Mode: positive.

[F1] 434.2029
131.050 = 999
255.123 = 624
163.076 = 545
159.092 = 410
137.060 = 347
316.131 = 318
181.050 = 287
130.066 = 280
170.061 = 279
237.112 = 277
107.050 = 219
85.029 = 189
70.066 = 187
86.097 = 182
Composition C19H32NO10+; not identified further. RT = 6.5 min.
Peak assignments: 85.029: C4H5O2+; 107.050: C7H7O+; 131.050: C9H7O+; 137.060: C8H9O2+; 163.076: C10H11O2+; 170.061: C11H8NO+; 181.050: C9H9O4+; 237.112: C13H17O4+ (C6H15NO6 lost); 255.123: C13H19O5+ (C6H13NO5 lost)

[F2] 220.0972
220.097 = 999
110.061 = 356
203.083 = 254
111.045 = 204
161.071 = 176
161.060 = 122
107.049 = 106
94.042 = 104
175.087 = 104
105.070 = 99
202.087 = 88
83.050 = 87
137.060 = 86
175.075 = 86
Composition C12H14NO3+; not identified further. RT = 6.5 min.
Peak assignments: 83.050: C5H7O+ (C7H7NO2 lost); 94.042: C6H6O+•; 105.070: C8H9+ (C4H5NO3 lost); 107.049: C7H7O+ (C5H7NO2 lost); 110.061: C6H8NO+ (C6H6O2 lost); 111.045: C6H7O2+ (C6H7NO lost); 137.060: C8H9O2+ (C4H5NO lost); 202.087: C12H12NO2+ (H2O lost); 220.097: precursor

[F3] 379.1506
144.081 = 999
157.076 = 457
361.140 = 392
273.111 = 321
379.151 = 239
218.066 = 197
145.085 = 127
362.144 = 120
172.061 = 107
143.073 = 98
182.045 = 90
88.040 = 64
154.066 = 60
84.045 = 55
Ion C18H23N2O7+, likely [M+H]+ of C18H22N2O7; structure open. Class: Indoles and derivatives. RT = 6.5 min.
Peak assignments: 84.045: C4H6NO+; 88.040: C3H6NO2+; 144.081: C10H10N+; 154.066: C11H8N+; 157.076: C10H9N2+; 172.061: C7H10NO4+; 182.045: C8H8NO4+ (C10H15NO3 lost); 218.066: C8H12NO6+ (C10H11NO lost); 379.151: precursor
Structure candidates for C18H22N2O7 [M+H]+, most likely first: O=C(CN1Cc2[nH]c3ccccc3c2CC1C(=O)O)C(O)C(O)C(O)CO (in silico), p=0.06; O=C(O)C1Cc2c([nH]c3ccccc23)CN1CC1(O)OC(CO)C(O)C1O (in silico), p=0.04; none of these, p=0.90

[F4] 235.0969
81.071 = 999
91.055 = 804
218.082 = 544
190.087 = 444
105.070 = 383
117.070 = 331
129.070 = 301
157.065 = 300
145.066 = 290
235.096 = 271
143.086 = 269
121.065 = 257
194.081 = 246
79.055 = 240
Composition C13H15O4+; not identified further. RT = 6.5 min.
Peak assignments: 79.055: C6H7+ (C7H8O4 lost); 81.071: C6H9+ (C7H6O4 lost); 91.055: C7H7+ (C6H8O4 lost); 105.070: C8H9+ (C5H6O4 lost); 117.070: C9H9+ (C4H6O4 lost); 121.065: C8H9O+ (C5H6O3 lost); 129.070: C10H9+ (C3H6O4 lost); 143.086: C11H11+ (C2H4O4 lost); 145.066: C10H9O+ (C3H6O3 lost); 157.065: C11H9O+ (C2H6O3 lost); 235.096: precursor

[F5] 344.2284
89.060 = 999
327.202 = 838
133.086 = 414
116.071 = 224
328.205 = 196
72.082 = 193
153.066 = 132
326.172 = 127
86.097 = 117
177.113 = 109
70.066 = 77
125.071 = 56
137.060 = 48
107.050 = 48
Composition C14H34NO8+; not identified further. Class: Organooxygen compounds. RT = 6.5 min.
Peak assignments: 89.060: C4H9O2+; 107.050: C7H7O+; 133.086: C6H13O3+; 137.060: C8H9O2+; 177.113: C8H17O4+ (C6H17NO4 lost); 327.202: C14H31O8+ (NH3 lost)

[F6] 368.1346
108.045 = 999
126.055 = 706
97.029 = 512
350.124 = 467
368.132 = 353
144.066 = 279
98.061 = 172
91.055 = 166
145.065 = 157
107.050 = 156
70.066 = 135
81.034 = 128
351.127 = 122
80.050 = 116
Composition C17H22NO8+; not identified further. RT = 6.5 min.
Peak assignments: 70.066: C4H8N+; 80.050: C5H6N+; 81.034: C5H5O+; 91.055: C7H7+; 97.029: C5H5O2+; 98.061: C5H8NO+; 107.050: C7H7O+; 108.045: C6H6NO+; 126.055: C6H8NO2+; 144.066: C6H10NO3+; 145.065: C10H9O+; 368.132: precursor

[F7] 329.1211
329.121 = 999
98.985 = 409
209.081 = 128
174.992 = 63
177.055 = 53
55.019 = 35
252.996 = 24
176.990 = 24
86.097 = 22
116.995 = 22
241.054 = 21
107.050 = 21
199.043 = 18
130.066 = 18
Ion C13H22NaO8+, likely [M+Na]+ of C13H22O8; structure open. This ion alone may not settle the call. RT = 6.5 min.
Peak assignments: 55.019: C3H3O+; 107.050: C7H7O+; 177.055: C10H9O3+ (C3H13NaO5 lost); 209.081: C11H13O4+ (C2H9NaO4 lost); 329.121: precursor

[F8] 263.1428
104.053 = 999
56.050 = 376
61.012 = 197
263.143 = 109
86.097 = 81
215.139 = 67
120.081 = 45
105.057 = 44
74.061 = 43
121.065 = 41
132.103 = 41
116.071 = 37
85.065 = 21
Ion C11H23N2O3S+, likely [M+H]+ of C11H22N2O3S; structure open. Class: Carboxylic acids and derivatives. RT = 6.6 min.
Peak assignments: 56.050: C3H6N+; 61.012: C2H5S+; 74.061: C3H8NO+ (C8H15NO2S lost); 86.097: C5H12N+ (C6H11NO3S lost); 104.053: C4H10NS+ (C7H13NO3 lost); 120.081: C8H10N+ (C3H13NO3S lost); 121.065: C8H9O+ (C3H14N2O2S lost); 132.103: C6H14NO2+ (C5H9NOS lost); 215.139: C10H19N2O3+ (CH4S lost); 263.143: precursor
Structure candidates for C11H22N2O3S [M+H]+, most likely first: methionylisoleucine, CCC(C)C(NC(=O)C(N)CCSC)C(=O)O, p=0.30; Met-Leu, CSCCC(N)C(=O)NC(CC(C)C)C(=O)O, p=0.17; none of these, p=0.53

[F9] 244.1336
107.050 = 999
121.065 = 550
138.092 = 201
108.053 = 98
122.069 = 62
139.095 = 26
Ion C15H18NO2+, likely [M+H]+ of C15H17NO2; structure open. RT = 6.6 min.
Peak assignments: 107.050: C7H7O+ (C8H11NO lost); 121.065: C8H9O+ (C7H9NO lost); 138.092: C8H12NO+ (C7H6O lost)
Structure candidates for C15H17NO2 [M+H]+, most likely first: 4-[2-[(4-hydroxyphenyl)methylamino]ethyl]phenol, Oc1ccc(CCNCc2ccc(O)cc2)cc1, p=0.22; none of these, p=0.78

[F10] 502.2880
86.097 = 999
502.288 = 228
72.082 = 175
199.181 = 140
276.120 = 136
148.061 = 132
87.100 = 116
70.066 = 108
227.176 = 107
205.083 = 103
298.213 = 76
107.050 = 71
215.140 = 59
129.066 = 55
Ion C22H40N5O8+, likely [M+H]+ of C22H39N5O8; structure open. Class: Polypeptides. RT = 6.6 min.
Peak assignments: 70.066: C4H8N+; 72.082: C4H10N+; 86.097: C5H12N+; 107.050: C7H7O+; 129.066: C5H9N2O2+; 148.061: C5H10NO4+; 199.181: C11H23N2O+; 205.083: C7H13N2O5+; 215.140: C10H19N2O3+; 227.176: C12H23N2O2+; 276.120: C10H18N3O6+; 298.213: C15H28N3O3+; 502.288: precursor

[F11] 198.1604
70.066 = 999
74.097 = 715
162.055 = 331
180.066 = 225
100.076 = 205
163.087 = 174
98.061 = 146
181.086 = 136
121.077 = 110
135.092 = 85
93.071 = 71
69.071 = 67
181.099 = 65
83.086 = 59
Composition C10H20N3O+; not identified further. This ion alone may not settle the call. RT = 6.6 min.
Peak assignments: 69.071: C5H9+ (C5H11N3O lost); 70.066: C4H8N+ (C6H12N2O lost); 74.097: C4H12N+ (C6H8N2O lost); 83.086: C6H11+ (C4H9N3O lost); 93.071: C7H9+ (C3H11N3O lost); 98.061: C5H8NO+ (C5H12N2 lost); 100.076: C5H10NO+ (C5H10N2 lost); 121.077: C7H9N2+ (C3H11NO lost); 135.092: C8H11N2+ (C2H9NO lost)

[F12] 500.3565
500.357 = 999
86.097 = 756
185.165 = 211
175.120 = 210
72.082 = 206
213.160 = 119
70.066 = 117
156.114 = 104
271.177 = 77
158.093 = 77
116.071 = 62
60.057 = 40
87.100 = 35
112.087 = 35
Composition C23H46N7O5+; not identified further. Class: Polypeptides. RT = 6.6 min.
Peak assignments: 70.066: C4H8N+; 72.082: C4H10N+; 86.097: C5H12N+; 112.087: C5H10N3+; 116.071: C5H10NO2+; 156.114: C7H14N3O+; 158.093: C6H12N3O2+; 175.120: C6H15N4O2+; 185.165: C10H21N2O+; 213.160: C11H21N2O2+; 271.177: C12H23N4O3+; 500.357: precursor

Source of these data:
Organism: Cyrtopodium glutiniferum
Instrument: Q Exactive Plus
Study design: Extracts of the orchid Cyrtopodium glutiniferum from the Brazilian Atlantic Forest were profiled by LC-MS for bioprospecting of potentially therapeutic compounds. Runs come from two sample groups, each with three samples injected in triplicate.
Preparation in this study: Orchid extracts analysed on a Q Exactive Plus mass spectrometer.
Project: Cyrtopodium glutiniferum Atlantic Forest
